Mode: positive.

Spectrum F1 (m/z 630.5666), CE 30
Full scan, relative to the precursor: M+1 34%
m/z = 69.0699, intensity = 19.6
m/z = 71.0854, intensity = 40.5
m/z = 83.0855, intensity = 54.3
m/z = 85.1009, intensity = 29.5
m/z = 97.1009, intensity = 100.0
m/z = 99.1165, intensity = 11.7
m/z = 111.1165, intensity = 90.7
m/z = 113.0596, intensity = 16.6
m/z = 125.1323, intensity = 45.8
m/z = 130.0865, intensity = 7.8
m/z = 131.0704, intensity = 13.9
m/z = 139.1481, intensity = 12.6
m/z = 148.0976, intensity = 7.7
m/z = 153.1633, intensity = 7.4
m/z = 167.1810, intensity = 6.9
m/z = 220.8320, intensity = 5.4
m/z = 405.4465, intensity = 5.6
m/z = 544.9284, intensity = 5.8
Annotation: Composition C37H76NO6+; not identified further. Retention time: 746 s.
Peaks:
- 69.0699 C5H9+
- 71.0854 C5H11+
- 83.0855 C6H11+
- 85.1009 C6H13+
- 97.1009 C7H13+
- 99.1165 C7H15+
- 111.1165 C8H15+
- 113.0596 C6H9O2+
- 125.1323 C9H17+
- 131.0704 C6H11O3+
- 139.1481 C10H19+
- 153.1633 C11H21+

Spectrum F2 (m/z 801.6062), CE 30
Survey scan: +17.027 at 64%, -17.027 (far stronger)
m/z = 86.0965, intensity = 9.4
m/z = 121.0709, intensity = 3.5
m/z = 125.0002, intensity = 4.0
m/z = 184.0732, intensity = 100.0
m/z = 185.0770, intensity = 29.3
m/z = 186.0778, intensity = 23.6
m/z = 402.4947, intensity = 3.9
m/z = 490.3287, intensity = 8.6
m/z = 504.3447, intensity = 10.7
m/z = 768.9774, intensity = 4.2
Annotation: Unassigned. Retention time: 747 s.

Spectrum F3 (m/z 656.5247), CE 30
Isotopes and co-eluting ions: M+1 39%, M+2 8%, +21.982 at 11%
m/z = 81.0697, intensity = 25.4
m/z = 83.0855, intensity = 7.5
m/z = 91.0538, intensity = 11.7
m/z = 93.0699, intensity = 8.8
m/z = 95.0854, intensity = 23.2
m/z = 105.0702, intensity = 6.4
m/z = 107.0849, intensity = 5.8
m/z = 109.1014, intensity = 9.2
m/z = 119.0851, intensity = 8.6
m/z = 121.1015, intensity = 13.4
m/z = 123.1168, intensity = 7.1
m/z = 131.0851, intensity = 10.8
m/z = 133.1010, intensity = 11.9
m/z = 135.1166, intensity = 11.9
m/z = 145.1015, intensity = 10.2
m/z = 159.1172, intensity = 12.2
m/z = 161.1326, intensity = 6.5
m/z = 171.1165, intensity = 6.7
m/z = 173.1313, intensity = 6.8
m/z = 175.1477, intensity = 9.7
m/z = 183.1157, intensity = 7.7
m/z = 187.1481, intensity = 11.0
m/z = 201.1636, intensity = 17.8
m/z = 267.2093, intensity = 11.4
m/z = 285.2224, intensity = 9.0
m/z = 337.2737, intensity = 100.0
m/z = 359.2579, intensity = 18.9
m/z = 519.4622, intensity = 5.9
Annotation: Ion C41H70NO5+, likely [M+NH4]+ of C41H66O5; structure open. Retention time: 748 s.
Peaks:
- 81.0697 C6H9+
- 83.0855 C6H11+
- 91.0538 C7H7+
- 93.0699 C7H9+
- 95.0854 C7H11+
- 105.0702 C8H9+
- 107.0849 C8H11+
- 109.1014 C8H13+
- 119.0851 C9H11+
- 121.1015 C9H13+
- 123.1168 C9H15+
- 131.0851 C10H11+
- 133.1010 C10H13+
- 135.1166 C10H15+
- 145.1015 C11H13+
- 159.1172 C12H15+
- 161.1326 C12H17+
- 171.1165 C13H15+
- 173.1313 C13H17+
- 175.1477 C13H19+
- 183.1157 C14H15+
- 187.1481 C14H19+
- 201.1636 C15H21+
- 267.2093 C20H27+
- 337.2737 C21H37O3+
- 359.2579 C23H35O3+

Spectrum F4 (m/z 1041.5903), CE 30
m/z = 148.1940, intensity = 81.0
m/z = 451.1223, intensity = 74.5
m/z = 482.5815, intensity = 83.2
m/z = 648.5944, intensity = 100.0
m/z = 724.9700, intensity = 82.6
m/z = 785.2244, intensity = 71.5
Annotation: Unknown. Retention time: 753 s.

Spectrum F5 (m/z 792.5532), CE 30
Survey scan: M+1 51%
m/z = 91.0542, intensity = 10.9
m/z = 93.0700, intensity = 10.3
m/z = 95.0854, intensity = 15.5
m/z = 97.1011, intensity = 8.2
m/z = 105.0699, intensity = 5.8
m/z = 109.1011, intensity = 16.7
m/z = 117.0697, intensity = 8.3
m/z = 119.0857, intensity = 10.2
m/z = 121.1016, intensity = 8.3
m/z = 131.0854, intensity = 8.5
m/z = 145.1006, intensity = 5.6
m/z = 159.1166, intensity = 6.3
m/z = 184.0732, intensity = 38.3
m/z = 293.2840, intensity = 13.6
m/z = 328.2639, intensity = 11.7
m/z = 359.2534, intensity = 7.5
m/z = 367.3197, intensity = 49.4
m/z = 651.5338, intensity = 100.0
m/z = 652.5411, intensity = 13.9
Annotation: Composition C45H79NO8P+; not identified further. Retention time: 754 s.
Peaks:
- 91.0542 C7H7+
- 93.0700 C7H9+
- 95.0854 C7H11+
- 97.1011 C7H13+
- 105.0699 C8H9+
- 109.1011 C8H13+
- 117.0697 C9H9+
- 119.0857 C9H11+
- 121.1016 C9H13+
- 131.0854 C10H11+
- 145.1006 C11H13+
- 159.1166 C12H15+
- 184.0732 C5H15NO4P+
- 293.2840 C20H37O+
- 367.3197 C23H43O3+
- 651.5338 C43H71O4+
- 652.5411 C39H75NO4P+

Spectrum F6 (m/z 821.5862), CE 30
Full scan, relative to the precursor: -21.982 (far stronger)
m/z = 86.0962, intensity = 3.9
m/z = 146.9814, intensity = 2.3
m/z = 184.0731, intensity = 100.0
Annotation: Unknown. Retention time: 756 s.

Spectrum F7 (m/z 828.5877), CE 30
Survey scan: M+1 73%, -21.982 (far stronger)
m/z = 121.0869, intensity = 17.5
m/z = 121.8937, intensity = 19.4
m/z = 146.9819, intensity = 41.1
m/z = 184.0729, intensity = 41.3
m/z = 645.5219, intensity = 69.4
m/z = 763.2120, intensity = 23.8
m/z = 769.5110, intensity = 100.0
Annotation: Best ion formula, uncertain: C47H84NNaO7P+. Retention time: 758 s.
Peaks:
- 146.9819 C2H5NaO4P+
- 769.5110 C44H75NaO7P+

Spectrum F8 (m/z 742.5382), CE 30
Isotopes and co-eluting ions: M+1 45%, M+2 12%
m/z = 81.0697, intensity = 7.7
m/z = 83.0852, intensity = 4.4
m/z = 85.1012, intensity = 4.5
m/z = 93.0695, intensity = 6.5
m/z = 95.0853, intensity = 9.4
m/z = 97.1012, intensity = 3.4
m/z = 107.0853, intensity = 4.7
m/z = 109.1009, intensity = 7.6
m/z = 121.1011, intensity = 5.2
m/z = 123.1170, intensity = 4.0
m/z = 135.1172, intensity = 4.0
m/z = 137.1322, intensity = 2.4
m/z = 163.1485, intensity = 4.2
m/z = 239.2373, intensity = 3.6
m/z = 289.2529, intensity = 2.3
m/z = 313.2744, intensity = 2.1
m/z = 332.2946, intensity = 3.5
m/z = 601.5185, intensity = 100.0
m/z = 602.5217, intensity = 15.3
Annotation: Level 3: PE 36:3 | C41H76NO8P | [M+H]+. Sum composition; the individual chains are not resolved. Retention time: 760 s.
Peaks:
- 81.0697 C6H9+
- 83.0852 C6H11+
- 85.1012 C6H13+
- 93.0695 C7H9+
- 95.0853 C7H11+
- 107.0853 C8H11+
- 109.1009 C8H13+
- 121.1011 C9H13+
- 123.1170 C9H15+
- 163.1485 C12H19+
- 601.5185 C39H69O4+

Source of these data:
Acquired on: Thermo Orbitrap ID-X Tribrid
Method: positive mode lipidomics, C18
Run type: pooled QC
Run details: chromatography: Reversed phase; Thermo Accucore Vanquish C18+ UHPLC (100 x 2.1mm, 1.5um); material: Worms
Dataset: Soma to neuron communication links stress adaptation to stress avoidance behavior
